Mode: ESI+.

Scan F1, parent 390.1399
mz=81.0337 I=169 annotation=C5H5O+
mz=85.0286 I=922 annotation=C4H5O2+
mz=87.0078 I=198 annotation=C3H3O3+
mz=97.0285 I=496 annotation=C5H5O2+
mz=99.0441 I=195 annotation=C5H7O2+
mz=105.0183 I=424 annotation=C3H5O4+
mz=109.0285 I=391 annotation=C6H5O2+
mz=127.0390 I=999 annotation=C6H7O3+
mz=145.0496 I=503 annotation=C6H9O4+
mz=149.0235 I=206 annotation=C8H5O3+
mz=159.0290 I=387 annotation=C6H7O5+
mz=166.0500 I=591 annotation=C8H8NO3+
mz=167.0536 I=417
mz=231.0500 I=184 annotation=C9H11O7+ (loss of C7H13NO3)
Composition C16H24NO10+; not identified further. Estimated probability 0.99. Observed at 2.3 min.

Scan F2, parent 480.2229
mz=93.0335 I=116 annotation=C6H5O+
mz=106.0413 I=77
mz=121.0648 I=151 annotation=C8H9O+
mz=125.0597 I=70 annotation=C7H9O2+
mz=149.0598 I=409 annotation=C9H9O2+
mz=150.0631 I=47
mz=153.0910 I=149 annotation=C9H13O2+
mz=177.0547 I=353 annotation=C10H9O3+
mz=178.0581 I=43
mz=181.0859 I=308 annotation=C10H13O3+
mz=209.0809 I=999 annotation=C11H13O4+
mz=210.0846 I=156
Ion C24H34NO9+, likely [M+NH4]+ of C24H30O9; structure open. Estimated probability 0.96. Observed at 2.3 min.

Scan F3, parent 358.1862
mz=133.0648 I=41 annotation=C9H9O+
mz=161.0962 I=999 annotation=C11H13O+ (loss of C6H15NO6)
mz=162.0995 I=141
mz=166.0500 I=214 annotation=C8H8NO3+ (loss of C9H20O4)
mz=167.0534 I=77
mz=179.1067 I=187 annotation=C11H15O2+ (loss of C6H13NO5)
Composition C17H28NO7+; not identified further. Estimated probability 0.94. Observed at 2.4 min.

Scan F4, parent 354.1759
mz=81.0337 I=134 annotation=C5H5O+
mz=85.0286 I=280 annotation=C4H5O2+
mz=87.0078 I=132 annotation=C3H3O3+
mz=97.0285 I=549 annotation=C5H5O2+
mz=99.0442 I=209 annotation=C5H7O2+
mz=105.0183 I=214 annotation=C3H5O4+
mz=127.0390 I=999 annotation=C6H7O3+
mz=145.0496 I=478 annotation=C6H9O4+
mz=231.0500 I=397
mz=240.0180 I=123
mz=249.0609 I=156
mz=250.0019 I=115
mz=268.0127 I=959
mz=286.0232 I=465
Ion C14H28NO9+, likely [M+NH4]+ of C14H24O9; structure open. Estimated probability 0.99. Observed at 2.4 min.

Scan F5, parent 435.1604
mz=137.0472 I=75
mz=153.0546 I=93 annotation=C8H9O3+
mz=181.0370 I=162 annotation=C8H7NO4+•
mz=196.0605 I=999 annotation=C9H10NO4+
mz=197.0639 I=115
mz=224.0555 I=206 annotation=C10H10NO5+
mz=225.0626 I=88
Ion C17H27N2O11+, likely [M+NH4]+ of C17H23NO11; structure open. Estimated probability 0.95. Observed at 2.4 min.
Possible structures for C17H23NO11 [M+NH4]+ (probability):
  HDM2BOA-glucoside, COc1ccc2c(c1OC)OC(OC1OC(CO)C(O)C(O)C1O)C(=O)N2OC (0.48)
  something else (0.52)

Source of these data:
Source: Zea mays with Bacillus subtilis
Mass spectrometer: Q-Exactive
Preparation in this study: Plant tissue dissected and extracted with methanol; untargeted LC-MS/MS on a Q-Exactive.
Material: corn plant tissue
Treatment: Bacillus subtilis inoculation
Extract: methanol
Title: Corn-Bacillus Interaction V
Keywords: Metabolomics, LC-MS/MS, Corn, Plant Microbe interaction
